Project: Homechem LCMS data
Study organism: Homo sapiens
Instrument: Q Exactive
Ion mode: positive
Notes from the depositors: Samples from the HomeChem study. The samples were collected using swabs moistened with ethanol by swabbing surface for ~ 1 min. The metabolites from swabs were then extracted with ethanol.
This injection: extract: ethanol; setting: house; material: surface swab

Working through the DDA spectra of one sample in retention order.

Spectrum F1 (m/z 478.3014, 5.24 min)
Abundant:
227.1282 [C12H19O4+]; 125.0963; 443.2645 [C23H39O8+ (loss of H2O + NH3)]; 97.1014 [C7H13+]; 189.1123 [C9H17O4+]
Less abundant:
245.1385 [C12H21O5+]; 107.0857 [C8H11+]; 217.1437 [C11H21O4+]; 273.1700 [C14H25O5+]; 153.0911 [C9H13O2+]; 171.1022 [C9H15O3+]; 135.0806; 83.0857 [C6H11+]
Low abundance:
93.0700 [C7H9+]; 397.2213 [C21H33O7+ (loss of C2H11NO2)]; 109.1014 [C8H13+]; 79.0546 [C6H7+]; 81.0701 [C6H9+]; 109.0648 [C7H9O+]; 143.1070 [C8H15O2+]; 95.0857 [C7H11+]; 83.0494 [C5H7O+]; 111.0803 [C7H11O+]; 119.0857 [C9H11+]; 99.0442 [C5H7O2+]; 201.1488 [C11H21O3+]; 171.1376; 147.1176; 163.1125; 161.0965; 97.0649; 85.0653; 131.0856; 123.0802; 121.1015; 151.1122
C23H44NO9+; most likely C23H40O9 as [M+NH4]+. No structure assigned. Likely class: Glycerolipids. (p = 0.99).
Structure candidates for C23H40O9 [M+NH4]+, most likely first: CCOC(=O)CCCCCCCC(=O)OCC(O)COC(=O)CCCCCCCC(=O)O (in silico) (0.08); CCOC(=O)CCCCCCCC(=O)OCC(CO)OC(=O)CCCCCCCC(=O)O (in silico) (0.06); CCOC(=O)CCCCCCCC(=O)OC(CO)COC(=O)CCCCCCCC(=O)O (in silico) (0.03); something else (0.83)

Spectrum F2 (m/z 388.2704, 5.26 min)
Abundant:
93.0700 [C7H9+]
Less abundant:
91.0544 [C7H7+]; 111.0806 [C7H11O+]; 95.0494 [C6H7O+]; 132.0658; 172.9429; 342.1342
Low abundance:
81.0701 [C6H9+]; 83.0856 [C6H11+]; 125.0961; 86.0601; 190.9534; 154.9322; 95.0855 [C7H11+]; 97.1013 [C7H13+]; 126.0996; 107.0853 [C8H11+]; 109.0650; 88.0758; 370.2914; 190.1159; 341.1297; 370.2379; 98.1047; 189.1124; 133.1015; 123.0808; 153.0912; 79.0543; 105.0701; 85.0649; 101.0598; 109.0509; 121.0646; 83.0492; 109.1013
Composition C20H38NO6+; not identified further. (p = 0.91)

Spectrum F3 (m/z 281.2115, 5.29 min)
Abundant:
281.2114 [precursor]; 263.2009 [C17H27O2+ (loss of H2O)]; 151.1120 [C10H15O+ (loss of C7H14O2)]
Less abundant:
99.0806 [C6H11O+ (loss of C11H18O2)]; 137.0962 [C9H13O+ (loss of C8H16O2)]; 109.1014 [C8H13+ (loss of C9H16O3)]; 95.0857 [C7H11+ (loss of C10H18O3)]; 93.0700 [C7H9+ (loss of C10H20O3)]; 81.0702 [C6H9+]; 95.0493 [C6H7O+ (loss of C11H22O2)]; 107.0856 [C8H11+ (loss of C9H18O3)]; 79.0545 [C6H7+]; 147.1169 [C11H15+ (loss of C6H14O3)]; 133.1013 [C10H13+ (loss of C7H16O3)]; 97.1013 [C7H13+ (loss of C10H16O3)]
Low abundance:
119.0856 [C9H11+ (loss of C8H18O3)]; 81.0338; 121.1013 [C9H13+ (loss of C8H16O3)]; 91.0543 [C7H7+ (loss of C10H22O3)]; 83.0858 [C6H11+ (loss of C11H18O3)]; 149.0963 [C10H13O+ (loss of C7H16O2)]; 165.1275 [C11H17O+ (loss of C6H12O2)]; 125.0962; 135.1170 [C10H15+ (loss of C7H14O3)]; 105.0699 [C8H9+ (loss of C9H20O3)]; 109.0648; 161.1324 [C12H17+ (loss of C5H12O3)]; 123.0808; 245.1900 [C17H25O+ (loss of 2 H2O)]; 235.2056 [C16H27O+ (loss of CH2O2)]; 83.0493 [C5H7O+ (loss of C12H22O2)]; 139.1121 [C9H15O+ (loss of C8H14O2)]; 97.0648; 107.0491; 131.0856 [C10H11+ (loss of C7H18O3)]; 207.1376 [C13H19O2+ (loss of C4H10O)]
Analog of FA 18:2;O; mass difference -16.0313, -CH4. (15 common, 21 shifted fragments) So [M+H]+ of C17H28O3. Treat the relationship as a lead only.

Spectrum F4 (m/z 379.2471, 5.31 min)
Abundant:
379.2466 [precursor]
Less abundant:
209.1171 [C12H17O3+ (loss of C10H18O2)]; 107.0856 [C8H11+]; 95.0856 [C7H11+]; 121.1014 [C9H13+]; 93.0701 [C7H9+]; 81.0702 [C6H9+]; 125.0962
Low abundance:
149.0964 [C10H13O+]; 99.0441 [C5H7O2+]; 109.1013 [C8H13+]; 133.1014 [C10H13+]; 109.0652 [C7H9O+]; 163.1126 [C11H15O+]; 145.1010 [C11H13+]; 125.0601 [C7H9O2+]; 119.0855 [C9H11+]; 147.1169 [C11H15+]; 123.0806; 105.0699 [C8H9+]; 135.1167 [C10H15+]; 135.0807; 127.1119 [C8H15O+]; 151.1117 [C10H15O+]; 99.0806 [C6H11O+]; 95.0494 [C6H7O+]; 361.2377 [C22H33O4+ (loss of H2O)]; 173.1325 [C13H17+]; 191.1067 [C12H15O2+ (loss of C10H20O3)]; 153.0910 [C9H13O2+]; 137.0964 [C9H13O+]; 131.0857 [C10H11+]; 85.0648 [C5H9O+]; 183.1380 [C11H19O2+ (loss of C11H16O3)]; 149.1328 [C11H17+]; 161.0965 [C11H13O+]
C22H35O5+; most likely C22H34O5 as [M+H]+. No structure assigned. (p = 0.83)

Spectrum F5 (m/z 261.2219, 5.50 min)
Abundant:
203.1798 [C15H23+ (loss of C3H6O)]; 243.2112 [C18H27+ (loss of H2O)]; 261.2217 [precursor]; 147.1170 [C11H15+ (loss of C7H14O)]; 133.1013 [C10H13+ (loss of C8H16O)]; 93.0701 [C7H9+ (loss of C11H20O)]
Less abundant:
107.0857 [C8H11+ (loss of C10H18O)]; 121.1013 [C9H13+ (loss of C9H16O)]; 109.1013 [C8H13+ (loss of C10H16O)]; 187.1483 [C14H19+ (loss of C4H10O)]; 95.0857 [C7H11+ (loss of C11H18O)]; 161.1328 [C12H17+ (loss of C6H12O)]; 119.0857 [C9H11+ (loss of C9H18O)]; 159.1172 [C12H15+ (loss of C6H14O)]; 135.1169 [C10H15+ (loss of C8H14O)]; 201.1640 [C15H21+ (loss of C3H8O)]; 173.1328 [C13H17+ (loss of C5H12O)]; 145.1015 [C11H13+ (loss of C7H16O)]; 105.0700 [C8H9+ (loss of C10H20O)]; 81.0701 [C6H9+ (loss of C12H20O)]; 149.1327 [C11H17+ (loss of C7H12O)]; 151.1118 [C10H15O+ (loss of C8H14)]; 131.0858 [C10H11+ (loss of C8H18O)]
Low abundance:
79.0545 [C6H7+ (loss of C12H22O)]; 123.1172 [C9H15+ (loss of C9H14O)]; 175.1484 [C13H19+ (loss of C5H10O)]; 91.0543 [C7H7+ (loss of C11H22O)]; 191.1798 [C14H23+ (loss of C4H6O)]; 163.1485 [C12H19+ (loss of C6H10O)]; 83.0858 [C6H11+ (loss of C12H18O)]; 109.0648 [C7H9O+ (loss of C11H20)]; 99.0805 [C6H11O+ (loss of C12H18)]; 97.1016 [C7H13+ (loss of C11H16O)]; 85.0649 [C5H9O+ (loss of C13H20)]; 149.0962 [C10H13O+ (loss of C8H16)]; 215.1800 [C16H23+ (loss of C2H6O)]
Composition C18H29O+; not identified further. (p = 1.00)

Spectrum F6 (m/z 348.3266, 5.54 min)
Abundant:
117.0700 [C9H9+]; 348.3267 [precursor]
Less abundant:
212.2375 [C14H30N+ (loss of C9H12O)]; 119.0857 [C9H11+]; 214.2533 [C14H32N+ (loss of C9H10O)]
Low abundance:
115.0544 [C9H7+]; 91.0544; 135.0805; 136.1121
Composition C23H42NO+; not identified further. (p = 1.00)

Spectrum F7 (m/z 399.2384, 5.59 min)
Abundant:
109.1014 [C8H13+]; 97.1013 [C7H13+]; 399.2390 [precursor]; 125.0962
Less abundant:
189.1123 [C9H17O4+]; 107.0857 [C8H11+]; 83.0857 [C6H11+]; 227.1281 [C12H19O4+ (loss of C9H16O3)]; 149.0962 [C10H13O+]; 81.0701 [C6H9+]; 173.1177 [C9H17O3+]; 79.0545 [C6H7+]; 121.0649 [C8H9O+]
Low abundance:
119.0857 [C9H11+]; 93.0700 [C7H9+]; 111.0806 [C7H11O+]; 95.0855 [C7H11+]; 135.0806; 171.1022 [C9H15O3+]; 91.0544 [C7H7+]; 153.0911 [C9H13O2+]; 155.1066 [C9H15O2+]; 137.0964 [C9H13O+]; 85.0651 [C5H9O+]; 109.0648 [C7H9O+]; 143.1068 [C8H15O2+]; 83.0493 [C5H7O+]; 105.0699; 133.1012; 121.1011; 159.1170; 117.0698; 210.1210; 95.0492; 147.0810; 157.1012
Composition C21H35O7+; not identified further. (p = 0.94)

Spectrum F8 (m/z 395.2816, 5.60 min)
Abundant:
163.1121 [C11H15O+]; 95.0857 [C7H11+]; 81.0701 [C6H9+]; 109.1014 [C8H13+]; 107.0857 [C8H11+]; 97.0648 [C6H9O+]; 149.1328 [C11H17+]; 93.0700 [C7H9+]; 125.0963; 121.1014 [C9H13+]; 145.1012 [C11H13+]; 317.2481 [C21H33O2+ (loss of C2H6O3)]
Less abundant:
133.1014 [C10H13+]; 119.0858 [C9H11+]; 147.1170 [C11H15+]; 135.1167 [C10H15+]; 115.0755 [C6H11O2+]; 111.0807 [C7H11O+]; 123.0807; 85.0650 [C5H9O+]; 105.0699 [C8H9+]; 159.1171 [C12H15+]; 99.0805 [C6H11O+]; 165.1277 [C11H17O+]; 109.0648 [C7H9O+]; 149.0965 [C10H13O+]; 173.1329 [C13H17+]; 151.1121 [C10H15O+]; 135.0805; 175.1486 [C13H19+]; 395.2857; 79.0546 [C6H7+]; 127.1119 [C8H15O+]; 95.0492 [C6H7O+]; 161.1330 [C12H17+]; 123.1171 [C9H15+]
Best ion formula, uncertain: C23H39O5+. Another ion of the same compound would help confirm this. (p = 0.51)

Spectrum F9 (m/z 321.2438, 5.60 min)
Abundant:
151.1119 [C10H15O+ (loss of C10H18O2)]; 93.0701 [C7H9+]; 81.0702 [C6H9+]; 321.2422 [precursor]; 107.0857 [C8H11+]; 95.0857 [C7H11+]; 121.1014 [C9H13+]; 133.1015 [C10H13+ (loss of C10H20O3)]; 135.1170 [C10H15+ (loss of C10H18O3)]; 125.0964; 119.0858 [C9H11+]; 105.0702 [C8H9+]; 109.1014 [C8H13+]; 193.1588 [C13H21O+ (loss of C7H12O2)]; 159.1172 [C12H15+ (loss of C8H18O3)]; 79.0545 [C6H7+]; 147.1169 [C11H15+ (loss of C9H18O3)]; 275.2011 [C18H27O2+ (loss of C2H6O)]
Less abundant:
145.1016 [C11H13+ (loss of C9H20O3)]; 149.1327 [C11H17+ (loss of C9H16O3)]; 109.0650 [C7H9O+]; 91.0543 [C7H7+]; 149.0968 [C10H13O+ (loss of C10H20O2)]; 123.0805; 95.0492 [C6H7O+]; 177.1276 [C12H17O+ (loss of C8H16O2)]; 303.2311; 163.1113 [C11H15O+ (loss of C9H18O2)]; 165.1274 [C11H17O+ (loss of C9H16O2)]; 167.1071 [C10H15O2+ (loss of C10H18O)]; 131.0863 [C10H11+ (loss of C10H22O3)]; 123.1167 [C9H15+ (loss of C11H18O3)]; 127.1120 [C8H15O+ (loss of C12H18O2)]; 99.0805 [C6H11O+]; 137.0962 [C9H13O+ (loss of C11H20O2)]; 141.0911 [C8H13O2+ (loss of C12H20O)]
C20H33O3+; most likely C20H32O3 as [M+H]+. No structure assigned. (p = 0.86)

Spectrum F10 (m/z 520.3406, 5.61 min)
Abundant:
184.0735 [C5H15NO4P+]; 104.1071 [C5H14NO+]
Less abundant:
86.0966 [C5H12N+]; 520.3400 [precursor]; 125.0000 [C2H6O4P+]
Low abundance:
502.3298 [C26H49NO6P+ (loss of H2O)]; 81.0702; 95.0857; 337.2746; 163.0156
Lipid: LPC 18:2 (C26H50NO7P, [M+H]+).

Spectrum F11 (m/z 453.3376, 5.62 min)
Abundant:
453.3370 [precursor]
Less abundant:
435.3269 [C30H43O2+ (loss of H2O)]; 107.0857 [C8H11+]; 95.0857 [C7H11+]
Low abundance:
119.0857 [C9H11+]; 109.1014 [C8H13+]; 105.0699 [C8H9+]; 81.0701 [C6H9+]; 133.1013 [C10H13+]; 121.1013 [C9H13+]; 93.0701 [C7H9+]; 147.1170 [C11H15+]; 203.1798 [C15H23+]; 145.1013 [C11H13+]; 351.2313 [C24H31O2+ (loss of C6H14O)]; 159.1172 [C12H15+]; 135.1169 [C10H15+]; 369.2429 [C24H33O3+ (loss of C6H12)]; 83.0858 [C6H11+]; 137.1326 [C10H17+]; 189.1648 [C14H21+]; 171.1172 [C13H15+]; 123.1171 [C9H15+]; 161.1324 [C12H17+]; 157.1013 [C12H13+]; 135.0804; 121.0648 [C8H9O+]; 173.1320 [C13H17+]; 417.3161 [C30H41O+ (loss of 2 H2O)]; 175.1479 [C13H19+]; 215.1441 [C15H19O+]; 149.0961 [C10H13O+]; 295.2060 [C21H27O+ (loss of C9H18O2)]; 149.1331 [C11H17+]; 187.1120 [C13H15O+]; 277.1789
Composition C30H45O3+; not identified further. (p = 1.00)

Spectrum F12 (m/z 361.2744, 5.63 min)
Abundant:
125.0963; 107.0857 [C8H11+]; 149.1328 [C11H17+]; 121.1014 [C9H13+]; 95.0857 [C7H11+]; 93.0700 [C7H9+]; 109.1014 [C8H13+]; 189.1277 [C13H17O+ (loss of C10H20O2)]; 85.0650 [C5H9O+]; 123.0806; 147.1169 [C11H15+]
Less abundant:
81.0701 [C6H9+]; 119.0857 [C9H11+]; 149.0964 [C10H13O+]; 133.1014 [C10H13+]; 135.1169 [C10H15+]; 99.0442; 145.1015 [C11H13+]; 111.0806 [C7H11O+]; 105.0700 [C8H9+]; 111.1169; 343.2639; 139.1116 [C9H15O+]; 109.0648; 159.1170 [C12H15+]; 187.1485; 131.0855 [C10H11+]; 135.0804; 123.1167 [C9H15+]; 173.1326 [C13H17+ (loss of C10H20O3)]; 97.0648 [C6H9O+]; 137.0961 [C9H13O+]; 161.1327 [C12H17+]; 99.0806; 203.1796; 167.1429
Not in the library, but it fragments like FA 18:4 ethyl ester offset by +56.0262 = +C3H4O. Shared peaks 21, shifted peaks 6. Likely C23H36O3, observed as [M+H]+. The link is tentative.

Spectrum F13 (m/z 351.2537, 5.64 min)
Abundant:
179.1433 [C12H19O+ (loss of C9H16O3)]; 93.0700 [C7H9+]; 81.0702 [C6H9+]; 351.2539 [precursor]; 277.2164 [C18H29O2+ (loss of C3H6O2)]; 95.0857 [C7H11+]
Less abundant:
107.0857 [C8H11+]; 99.0806 [C6H11O+]; 121.1013 [C9H13+]; 135.1169 [C10H15+]; 151.1121 [C10H15O+]; 79.0545 [C6H7+]; 119.0857 [C9H11+]; 133.1014 [C10H13+]; 105.0700 [C8H9+]; 91.0545 [C7H7+]; 161.1325 [C12H17+ (loss of C9H18O4)]; 109.1015 [C8H13+]; 147.1169 [C11H15+]; 95.0494 [C6H7O+]; 163.1124 [C11H15O+ (loss of C10H20O3)]; 131.0855 [C10H11+]; 97.0650 [C6H9O+]; 149.1323 [C11H17+]; 145.1014 [C11H13+]; 83.0495 [C5H7O+]
Low abundance:
83.0859 [C6H11+]; 107.0493 [C7H7O+]; 123.0804; 159.1168 [C12H15+ (loss of C9H20O4)]; 85.0651; 109.0648 [C7H9O+]; 189.1276 [C13H17O+ (loss of C8H18O3)]; 259.2060; 177.1275 [C12H17O+ (loss of C9H18O3)]; 333.2437 [C21H33O3+ (loss of H2O)]
Level 3: related to FA 18:3;O, with +C3H4O (+56.0262 Da). (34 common, 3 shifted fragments) So [M+H]+ of C21H34O4. The scaffold is a hypothesis.

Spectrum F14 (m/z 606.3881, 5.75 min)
Abundant:
125.0963; 97.1014 [C7H13+]; 189.1126 [C9H17O4+]; 83.0859 [C6H11+]; 227.1282 [C12H19O4+]
Less abundant:
107.0857 [C8H11+]; 571.3484 [C30H51O10+ (loss of H2O + NH3)]; 217.1445 [C11H21O4+]; 355.2114 [C19H31O6+]; 373.2225 [C19H33O7+]; 175.0973 [C8H15O4+]; 111.0805 [C7H11O+]; 213.1124 [C11H17O4+]; 135.0807; 443.2667; 429.2497 [C22H37O8+ (loss of C8H19NO3)]; 153.0915 [C9H13O2+]; 95.0857 [C7H11+]; 415.2699 [C22H39O7+ (loss of C8H17NO4)]; 273.1702 [C14H25O5+]; 157.0860 [C8H13O3+]; 171.1015 [C9H15O3+]; 109.1015 [C8H13+]; 93.0700 [C7H9+]; 129.0911 [C7H13O2+]; 81.0702 [C6H9+]; 525.3044; 143.1066 [C8H15O2+]; 245.1389 [C12H21O5+]
Low abundance:
79.0545 [C6H7+]; 83.0494 [C5H7O+]; 231.1225 [C11H19O5+]; 121.1012 [C9H13+]; 401.2540 [C21H37O7+]; 95.0494 [C6H7O+]; 369.2288 [C20H33O6+]
C30H56NO11+; most likely C30H52O11 as [M+NH4]+. No structure assigned. (p = 0.98)

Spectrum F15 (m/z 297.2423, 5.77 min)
Abundant:
297.2414 [precursor]; 95.0857 [C7H11+]; 81.0701 [C6H9+]; 251.2010 [C16H27O2+ (loss of C2H6O)]
Less abundant:
109.1014 [C8H13+ (loss of C10H20O3)]; 279.2325 [C18H31O2+ (loss of H2O)]; 121.1012 [C9H13+ (loss of C9H20O3)]; 93.0700 [C7H9+]; 107.0856 [C8H11+ (loss of C10H22O3)]; 85.1014 [C6H13+]; 83.0858 [C6H11+]; 135.1170 [C10H15+ (loss of C8H18O3)]; 133.1012 [C10H13+ (loss of C8H20O3)]; 169.1591 [C11H21O+ (loss of C7H12O2)]; 233.1904 [C16H25O+ (loss of C2H8O2)]; 97.1013 [C7H13+]; 79.0546 [C6H7+]; 215.1791 [C16H23+ (loss of C2H10O3)]; 123.1171 [C9H15+ (loss of C9H18O3)]; 95.0494 [C6H7O+]; 135.0804; 85.0651 [C5H9O+]; 119.0857 [C9H11+ (loss of C9H22O3)]; 147.1170 [C11H15+ (loss of C7H18O3)]; 111.0805 [C7H11O+ (loss of C11H22O2)]; 159.1167 [C12H15+ (loss of C6H18O3)]; 125.0966; 131.0856 [C10H11+ (loss of C8H22O3)]; 97.0650 [C6H9O+]
Low abundance:
149.1325 [C11H17+ (loss of C7H16O3)]; 139.1117 [C9H15O+ (loss of C9H18O2)]; 149.0960 [C10H13O+ (loss of C8H20O2)]; 145.1010 [C11H13+ (loss of C7H20O3)]; 243.2102 [C18H27+ (loss of 3 H2O)]; 105.0698 [C8H9+ (loss of C10H24O3)]; 261.2200
Composition C18H33O3+; not identified further. Likely class: Fatty Acyls. (p = 1.00)

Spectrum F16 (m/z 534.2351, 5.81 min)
Abundant:
149.0600 [C9H9O2+]
Less abundant:
105.0337 [C7H5O+]; 193.0862 [C11H13O3+]
Low abundance:
113.0598 [C6H9O2+]; 351.1444; 307.1177; 125.0963; 227.1284
C27H36NO10+; most likely C27H32O10 as [M+NH4]+. No structure assigned. Likely class: Benzene and substituted derivatives. (p = 0.94).
Structure candidates for C27H32O10 [M+NH4]+, most likely first: O=C(CCCC(=O)OCCOCCOC(=O)c1ccccc1)OCCOCCOC(=O)c1ccccc1 (in silico) (0.17); CC(CC(=O)OCCOCCOC(=O)c1ccccc1)C(=O)OCCOCCOC(=O)c1ccccc1 (in silico) (0.03); something else (0.80)

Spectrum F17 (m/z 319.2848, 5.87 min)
Abundant:
89.0599
Less abundant:
151.0967 [C6H15O4+ (loss of C12H24)]; 85.1014 [C6H13+]; 133.0861
Low abundance:
107.0704 [C4H11O3+]; 97.1015 [C7H13+]; 99.1169 [C7H15+]
[M+H]+, C18H38O4, CCCCCCCCCCCCOCCOCCOCCO, Triethylene Glycol Monododecyl Ether [level 2] Chain, branch and double-bond positions are not determined.

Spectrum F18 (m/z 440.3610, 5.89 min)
Abundant:
89.0599 [C4H9O2+]; 133.0861 [C6H13O3+]
Less abundant:
85.1015 [C6H13+]; 423.3330 [C22H47O7+ (loss of NH3)]; 283.1750 [C12H27O7+ (loss of C10H23N)]
Low abundance:
177.1128 [C8H17O4+]; 81.0702 [C6H9+]; 93.0700 [C7H9+]; 107.0854 [C8H11+]; 95.0857 [C7H11+]; 83.0858 [C6H11+]; 97.1013 [C7H13+]; 125.0964; 121.1016 [C9H13+]; 229.2169 [C14H29O2+]; 95.0490; 99.1169; 105.0697; 109.1012; 87.0442; 147.1170; 123.0809; 185.1902; 119.0856; 145.1011; 111.0806; 159.1163; 91.0544; 96.0888; 239.1487; 85.0652; 202.1658; 109.0651; 141.1636; 79.0547; 440.3600 [precursor]
C22H50NO7+; most likely C22H46O7 as [M+NH4]+. No structure assigned. Likely class: Organooxygen compounds. (p = 0.98).
Structure candidates for C22H46O7 [M+NH4]+, most likely first: CCCCCCCCCCOCCOCCOCCOCCOCCOCCO (0.44); CC(C)CCCCCCCOCCOCCOCCOCCOCCOCCO (0.05); something else (0.51)
